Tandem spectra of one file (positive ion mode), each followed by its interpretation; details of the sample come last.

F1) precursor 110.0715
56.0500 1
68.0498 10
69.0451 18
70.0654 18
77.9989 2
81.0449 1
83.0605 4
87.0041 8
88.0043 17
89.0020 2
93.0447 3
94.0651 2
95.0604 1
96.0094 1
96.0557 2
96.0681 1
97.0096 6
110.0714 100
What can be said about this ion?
Ion formula C5H8N3+; adduct and structure open. tR 422 s.
Peaks:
- m/z 56.0500 C3H6N+ (loss of C2H2N2)
- m/z 68.0498 C4H6N+ (loss of CH2N2)
- m/z 69.0451 C3H5N2+ (loss of C2H3N)
- m/z 70.0654 C4H8N+ (loss of CN2)
- m/z 81.0449 C4H5N2+ (loss of CH3N)
- m/z 83.0605 C4H7N2+ (loss of HCN)
- m/z 93.0447 C5H5N2+ (loss of NH3)
- m/z 96.0557 C4H6N3+ (loss of CH2)
- m/z 110.0714 C5H8N3+ (precursor)

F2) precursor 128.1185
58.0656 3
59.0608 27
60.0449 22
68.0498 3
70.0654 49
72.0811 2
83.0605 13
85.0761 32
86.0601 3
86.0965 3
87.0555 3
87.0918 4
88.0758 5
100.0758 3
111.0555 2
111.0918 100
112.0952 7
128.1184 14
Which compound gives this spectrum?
Ion formula C6H14N3+; adduct and structure open. tR 423 s.
Structure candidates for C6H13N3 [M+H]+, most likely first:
- 2-(2-methyl-4,5-dihydroimidazol-1-yl)ethanamine, CC1=NCCN1CCN (0.10)
- something else (0.90)
Peaks:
- m/z 59.0608 C2H7N2+ (loss of C4H7N)
- m/z 70.0654 C4H8N+ (loss of C2H6N2)
- m/z 83.0605 C4H7N2+ (loss of C2H7N)
- m/z 85.0761 C4H9N2+ (loss of C2H5N)
- m/z 87.0918 C4H11N2+ (loss of C2H3N)
- m/z 111.0918 C6H11N2+ (loss of NH3)
- m/z 128.1184 C6H14N3+ (precursor)

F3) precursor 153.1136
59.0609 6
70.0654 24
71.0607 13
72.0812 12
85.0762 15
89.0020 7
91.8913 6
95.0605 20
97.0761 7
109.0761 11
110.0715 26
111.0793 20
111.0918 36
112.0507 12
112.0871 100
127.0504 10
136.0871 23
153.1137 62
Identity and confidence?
Ion formula C7H13N4+; adduct and structure open. tR 423 s.
Peaks:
- m/z 59.0609 C2H7N2+ (loss of C5H6N2)
- m/z 70.0654 C4H8N+ (loss of C3H5N3)
- m/z 71.0607 C3H7N2+ (loss of C4H6N2)
- m/z 72.0812 C4H10N+ (loss of C3H3N3)
- m/z 85.0762 C4H9N2+ (loss of C3H4N2)
- m/z 95.0605 C5H7N2+ (loss of C2H6N2)
- m/z 97.0761 C5H9N2+ (loss of C2H4N2)
- m/z 109.0761 C6H9N2+ (loss of CH4N2)
- m/z 110.0715 C5H8N3+ (loss of C2H5N)
- m/z 111.0918 C6H11N2+ (loss of CH2N2)
- m/z 112.0871 C5H10N3+ (loss of C2H3N)
- m/z 136.0871 C7H10N3+ (loss of NH3)
- m/z 153.1137 C7H13N4+ (precursor)

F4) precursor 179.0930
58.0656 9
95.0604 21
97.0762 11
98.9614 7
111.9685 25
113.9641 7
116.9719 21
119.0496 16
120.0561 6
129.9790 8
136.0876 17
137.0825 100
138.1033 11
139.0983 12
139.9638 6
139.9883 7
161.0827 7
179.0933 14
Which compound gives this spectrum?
Ion formula C8H11N4O+; adduct and structure open. tR 425 s.
Peaks:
- m/z 58.0656 C3H8N+ (loss of C5H3N3O)
- m/z 95.0604 C5H7N2+ (loss of C3H4N2O)
- m/z 97.0762 C5H9N2+ (loss of C3H2N2O)
- m/z 120.0561 C6H6N3+ (loss of C2H5NO)
- m/z 136.0876 C7H10N3+ (loss of HNCO)
- m/z 137.0825 C6H9N4+ (loss of C2H2O)
- m/z 161.0827 C8H9N4+ (loss of H2O)
- m/z 179.0933 C8H11N4O+ (precursor)

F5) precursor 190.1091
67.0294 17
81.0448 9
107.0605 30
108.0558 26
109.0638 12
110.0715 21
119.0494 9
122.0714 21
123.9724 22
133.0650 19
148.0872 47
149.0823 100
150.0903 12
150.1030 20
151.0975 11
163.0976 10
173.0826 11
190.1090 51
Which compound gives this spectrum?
Ion formula C9H12N5+; adduct and structure open. tR 429 s.
Peaks:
- m/z 67.0294 C3H3N2+ (loss of C6H9N3)
- m/z 81.0448 C4H5N2+ (loss of C5H7N3)
- m/z 107.0605 C6H7N2+ (loss of C3H5N3)
- m/z 108.0558 C5H6N3+ (loss of C4H6N2)
- m/z 109.0638 C5H7N3+•
- m/z 110.0715 C5H8N3+ (loss of C4H4N2)
- m/z 122.0714 C6H8N3+ (loss of C3H4N2)
- m/z 148.0872 C8H10N3+ (loss of CH2N2)
- m/z 149.0823 C7H9N4+ (loss of C2H3N)
- m/z 150.1030 C8H12N3+ (loss of CN2)
- m/z 151.0975 C7H11N4+ (loss of C2HN)
- m/z 163.0976 C8H11N4+ (loss of HCN)
- m/z 173.0826 C9H9N4+ (loss of NH3)
- m/z 190.1090 C9H12N5+ (precursor)

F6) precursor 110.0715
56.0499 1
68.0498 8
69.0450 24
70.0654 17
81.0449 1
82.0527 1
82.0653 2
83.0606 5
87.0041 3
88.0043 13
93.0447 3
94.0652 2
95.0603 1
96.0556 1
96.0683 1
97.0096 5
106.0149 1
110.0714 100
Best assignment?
Ion formula C5H8N3+; adduct and structure open. tR 432 s.
Peaks:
- m/z 56.0499 C3H6N+ (loss of C2H2N2)
- m/z 68.0498 C4H6N+ (loss of CH2N2)
- m/z 69.0450 C3H5N2+ (loss of C2H3N)
- m/z 70.0654 C4H8N+ (loss of CN2)
- m/z 81.0449 C4H5N2+ (loss of CH3N)
- m/z 83.0606 C4H7N2+ (loss of HCN)
- m/z 93.0447 C5H5N2+ (loss of NH3)
- m/z 96.0556 C4H6N3+ (loss of CH2)
- m/z 110.0714 C5H8N3+ (precursor)

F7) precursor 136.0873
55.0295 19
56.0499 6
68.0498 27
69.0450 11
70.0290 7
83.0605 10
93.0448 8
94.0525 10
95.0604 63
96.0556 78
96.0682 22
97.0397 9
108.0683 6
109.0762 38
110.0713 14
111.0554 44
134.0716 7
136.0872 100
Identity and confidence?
Ion formula C7H10N3+; adduct and structure open. tR 433 s.
Peaks:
- m/z 55.0295 C2H3N2+ (loss of C5H7N)
- m/z 56.0499 C3H6N+ (loss of C4H4N2)
- m/z 68.0498 C4H6N+ (loss of C3H4N2)
- m/z 69.0450 C3H5N2+ (loss of C4H5N)
- m/z 83.0605 C4H7N2+ (loss of C3H3N)
- m/z 93.0448 C5H5N2+ (loss of C2H5N)
- m/z 94.0525 C5H6N2+•
- m/z 95.0604 C5H7N2+ (loss of C2H3N)
- m/z 96.0556 C4H6N3+ (loss of C3H4)
- m/z 109.0762 C6H9N2+ (loss of HCN)
- m/z 110.0713 C5H8N3+ (loss of C2H2)
- m/z 136.0872 C7H10N3+ (precursor)

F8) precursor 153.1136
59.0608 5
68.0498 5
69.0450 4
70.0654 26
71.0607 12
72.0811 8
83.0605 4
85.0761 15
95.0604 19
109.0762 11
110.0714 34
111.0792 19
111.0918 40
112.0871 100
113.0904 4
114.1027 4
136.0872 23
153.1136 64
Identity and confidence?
Ion formula C7H13N4+; adduct and structure open. tR 434 s.
Peaks:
- m/z 59.0608 C2H7N2+ (loss of C5H6N2)
- m/z 68.0498 C4H6N+ (loss of C3H7N3)
- m/z 69.0450 C3H5N2+ (loss of C4H8N2)
- m/z 70.0654 C4H8N+ (loss of C3H5N3)
- m/z 71.0607 C3H7N2+ (loss of C4H6N2)
- m/z 72.0811 C4H10N+ (loss of C3H3N3)
- m/z 83.0605 C4H7N2+ (loss of C3H6N2)
- m/z 85.0761 C4H9N2+ (loss of C3H4N2)
- m/z 95.0604 C5H7N2+ (loss of C2H6N2)
- m/z 109.0762 C6H9N2+ (loss of CH4N2)
- m/z 110.0714 C5H8N3+ (loss of C2H5N)
- m/z 111.0918 C6H11N2+ (loss of CH2N2)
- m/z 112.0871 C5H10N3+ (loss of C2H3N)
- m/z 114.1027 C5H12N3+ (loss of C2HN)
- m/z 136.0872 C7H10N3+ (loss of NH3)
- m/z 153.1136 C7H13N4+ (precursor)

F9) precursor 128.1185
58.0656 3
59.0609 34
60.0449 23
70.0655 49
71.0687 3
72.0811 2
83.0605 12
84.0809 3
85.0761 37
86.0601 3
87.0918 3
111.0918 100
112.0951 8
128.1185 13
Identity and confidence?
Ion formula C6H14N3+; adduct and structure open. tR 434 s.
Structure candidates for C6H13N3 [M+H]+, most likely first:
- 2-(2-methyl-4,5-dihydroimidazol-1-yl)ethanamine, CC1=NCCN1CCN (0.10)
- something else (0.90)
Peaks:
- m/z 59.0609 C2H7N2+ (loss of C4H7N)
- m/z 70.0655 C4H8N+ (loss of C2H6N2)
- m/z 83.0605 C4H7N2+ (loss of C2H7N)
- m/z 85.0761 C4H9N2+ (loss of C2H5N)
- m/z 111.0918 C6H11N2+ (loss of NH3)
- m/z 128.1185 C6H14N3+ (precursor)

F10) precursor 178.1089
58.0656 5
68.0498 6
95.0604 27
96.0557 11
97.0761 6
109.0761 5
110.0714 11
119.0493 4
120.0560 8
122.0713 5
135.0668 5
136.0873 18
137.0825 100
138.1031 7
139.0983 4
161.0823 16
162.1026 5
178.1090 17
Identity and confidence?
Ion formula C8H12N5+; adduct and structure open. tR 437 s.
Peaks:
- m/z 58.0656 C3H8N+ (loss of C5H4N4)
- m/z 68.0498 C4H6N+ (loss of C4H6N4)
- m/z 95.0604 C5H7N2+ (loss of C3H5N3)
- m/z 96.0557 C4H6N3+ (loss of C4H6N2)
- m/z 97.0761 C5H9N2+ (loss of C3H3N3)
- m/z 109.0761 C6H9N2+ (loss of C2H3N3)
- m/z 110.0714 C5H8N3+ (loss of C3H4N2)
- m/z 120.0560 C6H6N3+ (loss of C2H6N2)
- m/z 122.0713 C6H8N3+ (loss of C2H4N2)
- m/z 135.0668 C6H7N4+ (loss of C2H5N)
- m/z 136.0873 C7H10N3+ (loss of CH2N2)
- m/z 137.0825 C6H9N4+ (loss of C2H3N)
- m/z 138.1031 C7H12N3+ (loss of CN2)
- m/z 139.0983 C6H11N4+ (loss of C2HN)
- m/z 161.0823 C8H9N4+ (loss of NH3)
- m/z 178.1090 C8H12N5+ (precursor)

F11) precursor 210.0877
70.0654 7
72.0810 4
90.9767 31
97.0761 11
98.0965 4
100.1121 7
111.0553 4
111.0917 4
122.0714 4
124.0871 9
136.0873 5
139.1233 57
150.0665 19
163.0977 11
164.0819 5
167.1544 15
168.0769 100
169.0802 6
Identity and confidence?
Ion formula C9H12N3O3+; adduct and structure open. tR 439 s.
Peaks:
- m/z 70.0654 C4H8N+ (loss of C5H4N2O3)
- m/z 97.0761 C5H9N2+ (loss of C4H3NO3)
- m/z 111.0553 C5H7N2O+ (loss of C4H5NO2)
- m/z 111.0917 C6H11N2+ (loss of C3HNO3)
- m/z 122.0714 C6H8N3+ (loss of C3H4O3)
- m/z 124.0871 C6H10N3+ (loss of C3H2O3)
- m/z 136.0873 C7H10N3+ (loss of C2H2O3)
- m/z 150.0665 C7H8N3O+ (loss of C2H4O2)
- m/z 164.0819 C8H10N3O+ (loss of CH2O2)
- m/z 168.0769 C7H10N3O2+ (loss of C2H2O)

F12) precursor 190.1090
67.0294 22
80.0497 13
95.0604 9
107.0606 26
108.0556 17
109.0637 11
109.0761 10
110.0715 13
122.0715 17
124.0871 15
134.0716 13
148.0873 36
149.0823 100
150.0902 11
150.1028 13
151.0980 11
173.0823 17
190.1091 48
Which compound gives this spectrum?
Ion formula C9H12N5+; adduct and structure open. tR 439 s.
Peaks:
- m/z 67.0294 C3H3N2+ (loss of C6H9N3)
- m/z 80.0497 C5H6N+ (loss of C4H6N4)
- m/z 95.0604 C5H7N2+ (loss of C4H5N3)
- m/z 107.0606 C6H7N2+ (loss of C3H5N3)
- m/z 108.0556 C5H6N3+ (loss of C4H6N2)
- m/z 109.0637 C5H7N3+•
- m/z 109.0761 C6H9N2+ (loss of C3H3N3)
- m/z 110.0715 C5H8N3+ (loss of C4H4N2)
- m/z 122.0715 C6H8N3+ (loss of C3H4N2)
- m/z 124.0871 C6H10N3+ (loss of C3H2N2)
- m/z 134.0716 C7H8N3+ (loss of C2H4N2)
- m/z 148.0873 C8H10N3+ (loss of CH2N2)
- m/z 149.0823 C7H9N4+ (loss of C2H3N)
- m/z 150.0902 C7H10N4+•
- m/z 150.1028 C8H12N3+ (loss of CN2)
- m/z 151.0980 C7H11N4+ (loss of C2HN)
- m/z 173.0823 C9H9N4+ (loss of NH3)
- m/z 190.1091 C9H12N5+ (precursor)

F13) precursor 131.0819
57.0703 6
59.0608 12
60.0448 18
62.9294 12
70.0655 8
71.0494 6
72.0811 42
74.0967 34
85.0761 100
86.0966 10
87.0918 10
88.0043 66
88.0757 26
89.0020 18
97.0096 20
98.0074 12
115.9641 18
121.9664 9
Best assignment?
Ion C5H11N2O2+, likely [M+H]+ of C5H10N2O2; structure open. tR 439 s.
Peaks:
- m/z 57.0703 C4H9+ (loss of CH2N2O2)
- m/z 59.0608 C2H7N2+ (loss of C3H4O2)
- m/z 60.0448 C2H6NO+ (loss of C3H5NO)
- m/z 70.0655 C4H8N+ (loss of CH3NO2)
- m/z 71.0494 C4H7O+ (loss of CH4N2O)
- m/z 72.0811 C4H10N+ (loss of CHNO2)
- m/z 85.0761 C4H9N2+ (loss of CH2O2)
- m/z 87.0918 C4H11N2+ (loss of CO2)
- m/z 88.0757 C4H10NO+ (loss of HNCO)

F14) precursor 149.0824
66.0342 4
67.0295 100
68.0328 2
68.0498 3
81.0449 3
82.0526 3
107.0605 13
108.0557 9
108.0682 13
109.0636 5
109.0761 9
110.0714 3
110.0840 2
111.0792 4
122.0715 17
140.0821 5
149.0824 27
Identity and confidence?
Ion formula C7H9N4+; adduct and structure open. tR 441 s.
Peaks:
- m/z 66.0342 C4H4N+ (loss of C3H5N3)
- m/z 67.0295 C3H3N2+ (loss of C4H6N2)
- m/z 107.0605 C6H7N2+ (loss of CH2N2)
- m/z 108.0557 C5H6N3+ (loss of C2H3N)
- m/z 108.0682 C6H8N2+•
- m/z 109.0761 C6H9N2+ (loss of CN2)
- m/z 122.0715 C6H8N3+ (loss of HCN)
- m/z 149.0824 C7H9N4+ (precursor)

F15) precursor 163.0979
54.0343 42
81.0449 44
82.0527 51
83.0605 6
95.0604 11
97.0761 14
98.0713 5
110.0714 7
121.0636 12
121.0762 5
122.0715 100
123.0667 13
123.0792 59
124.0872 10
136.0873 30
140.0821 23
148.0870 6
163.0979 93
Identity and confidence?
Ion formula C8H11N4+; adduct and structure open. tR 442 s.
Peaks:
- m/z 54.0343 C3H4N+ (loss of C5H7N3)
- m/z 81.0449 C4H5N2+ (loss of C4H6N2)
- m/z 83.0605 C4H7N2+ (loss of C4H4N2)
- m/z 95.0604 C5H7N2+ (loss of C3H4N2)
- m/z 97.0761 C5H9N2+ (loss of C3H2N2)
- m/z 98.0713 C4H8N3+ (loss of C4H3N)
- m/z 110.0714 C5H8N3+ (loss of C3H3N)
- m/z 121.0636 C6H7N3+•
- m/z 121.0762 C7H9N2+ (loss of CH2N2)
- m/z 122.0715 C6H8N3+ (loss of C2H3N)
- m/z 123.0667 C5H7N4+ (loss of C3H4)
- m/z 123.0792 C6H9N3+•
- m/z 124.0872 C6H10N3+ (loss of C2HN)
- m/z 136.0873 C7H10N3+ (loss of HCN)
- m/z 163.0979 C8H11N4+ (precursor)

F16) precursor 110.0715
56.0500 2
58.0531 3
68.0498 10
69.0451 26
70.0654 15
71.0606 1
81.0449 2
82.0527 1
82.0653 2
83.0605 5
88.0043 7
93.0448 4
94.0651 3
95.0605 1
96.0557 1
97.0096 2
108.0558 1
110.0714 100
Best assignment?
Ion formula C5H8N3+; adduct and structure open. tR 443 s.
Peaks:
- m/z 56.0500 C3H6N+ (loss of C2H2N2)
- m/z 68.0498 C4H6N+ (loss of CH2N2)
- m/z 69.0451 C3H5N2+ (loss of C2H3N)
- m/z 70.0654 C4H8N+ (loss of CN2)
- m/z 81.0449 C4H5N2+ (loss of CH3N)
- m/z 83.0605 C4H7N2+ (loss of HCN)
- m/z 93.0448 C5H5N2+ (loss of NH3)
- m/z 96.0557 C4H6N3+ (loss of CH2)
- m/z 110.0714 C5H8N3+ (precursor)

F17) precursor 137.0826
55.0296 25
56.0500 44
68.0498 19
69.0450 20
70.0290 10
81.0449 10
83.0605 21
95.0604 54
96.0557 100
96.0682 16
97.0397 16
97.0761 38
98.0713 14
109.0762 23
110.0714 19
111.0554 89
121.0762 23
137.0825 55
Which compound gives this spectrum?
Ion formula C6H9N4+; adduct and structure open. tR 443 s.
Peaks:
- m/z 55.0296 C2H3N2+ (loss of C4H6N2)
- m/z 56.0500 C3H6N+ (loss of C3H3N3)
- m/z 68.0498 C4H6N+ (loss of C2H3N3)
- m/z 69.0450 C3H5N2+ (loss of C3H4N2)
- m/z 81.0449 C4H5N2+ (loss of C2H4N2)
- m/z 83.0605 C4H7N2+ (loss of C2H2N2)
- m/z 95.0604 C5H7N2+ (loss of CH2N2)
- m/z 96.0557 C4H6N3+ (loss of C2H3N)
- m/z 97.0761 C5H9N2+ (loss of CN2)
- m/z 98.0713 C4H8N3+ (loss of C2HN)
- m/z 110.0714 C5H8N3+ (loss of HCN)
- m/z 137.0825 C6H9N4+ (precursor)

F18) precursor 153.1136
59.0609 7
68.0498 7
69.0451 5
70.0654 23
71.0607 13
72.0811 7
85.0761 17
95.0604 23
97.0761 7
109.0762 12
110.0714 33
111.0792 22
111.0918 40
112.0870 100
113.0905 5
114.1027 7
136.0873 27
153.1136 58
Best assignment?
Ion formula C7H13N4+; adduct and structure open. tR 444 s.
Peaks:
- m/z 59.0609 C2H7N2+ (loss of C5H6N2)
- m/z 68.0498 C4H6N+ (loss of C3H7N3)
- m/z 69.0451 C3H5N2+ (loss of C4H8N2)
- m/z 70.0654 C4H8N+ (loss of C3H5N3)
- m/z 71.0607 C3H7N2+ (loss of C4H6N2)
- m/z 72.0811 C4H10N+ (loss of C3H3N3)
- m/z 85.0761 C4H9N2+ (loss of C3H4N2)
- m/z 95.0604 C5H7N2+ (loss of C2H6N2)
- m/z 97.0761 C5H9N2+ (loss of C2H4N2)
- m/z 109.0762 C6H9N2+ (loss of CH4N2)
- m/z 110.0714 C5H8N3+ (loss of C2H5N)
- m/z 111.0918 C6H11N2+ (loss of CH2N2)
- m/z 112.0870 C5H10N3+ (loss of C2H3N)
- m/z 114.1027 C5H12N3+ (loss of C2HN)
- m/z 136.0873 C7H10N3+ (loss of NH3)
- m/z 153.1136 C7H13N4+ (precursor)

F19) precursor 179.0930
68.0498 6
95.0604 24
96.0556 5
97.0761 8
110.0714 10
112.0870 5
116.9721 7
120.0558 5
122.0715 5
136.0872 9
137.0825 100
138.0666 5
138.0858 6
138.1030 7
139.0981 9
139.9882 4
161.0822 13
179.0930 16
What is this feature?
Ion formula C8H11N4O+; adduct and structure open. tR 446 s.
Peaks:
- m/z 68.0498 C4H6N+ (loss of C4H5N3O)
- m/z 95.0604 C5H7N2+ (loss of C3H4N2O)
- m/z 96.0556 C4H6N3+ (loss of C4H5NO)
- m/z 97.0761 C5H9N2+ (loss of C3H2N2O)
- m/z 110.0714 C5H8N3+ (loss of C3H3NO)
- m/z 112.0870 C5H10N3+ (loss of C3HNO)
- m/z 120.0558 C6H6N3+ (loss of C2H5NO)
- m/z 122.0715 C6H8N3+ (loss of C2H3NO)
- m/z 136.0872 C7H10N3+ (loss of HNCO)
- m/z 137.0825 C6H9N4+ (loss of C2H2O)
- m/z 138.0666 C6H8N3O+ (loss of C2H3N)
- m/z 161.0822 C8H9N4+ (loss of H2O)
- m/z 179.0930 C8H11N4O+ (precursor)

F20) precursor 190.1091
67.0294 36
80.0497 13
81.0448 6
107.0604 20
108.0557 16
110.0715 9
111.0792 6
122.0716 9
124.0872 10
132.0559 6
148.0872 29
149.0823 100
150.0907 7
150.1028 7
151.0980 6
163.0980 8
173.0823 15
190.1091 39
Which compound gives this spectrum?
Ion formula C9H12N5+; adduct and structure open. tR 450 s.
Peaks:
- m/z 67.0294 C3H3N2+ (loss of C6H9N3)
- m/z 80.0497 C5H6N+ (loss of C4H6N4)
- m/z 81.0448 C4H5N2+ (loss of C5H7N3)
- m/z 107.0604 C6H7N2+ (loss of C3H5N3)
- m/z 108.0557 C5H6N3+ (loss of C4H6N2)
- m/z 110.0715 C5H8N3+ (loss of C4H4N2)
- m/z 122.0716 C6H8N3+ (loss of C3H4N2)
- m/z 124.0872 C6H10N3+ (loss of C3H2N2)
- m/z 132.0559 C7H6N3+ (loss of C2H6N2)
- m/z 148.0872 C8H10N3+ (loss of CH2N2)
- m/z 149.0823 C7H9N4+ (loss of C2H3N)
- m/z 150.1028 C8H12N3+ (loss of CN2)
- m/z 151.0980 C7H11N4+ (loss of C2HN)
- m/z 163.0980 C8H11N4+ (loss of HCN)
- m/z 173.0823 C9H9N4+ (loss of NH3)
- m/z 190.1091 C9H12N5+ (precursor)

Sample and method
Organism or sample type: Homo sapiens
Mass spectrometer: Q Exactive
Sample metadata: material: serum
Dataset: U19 T1000 Serum Untargeted Metabolomics
Accession: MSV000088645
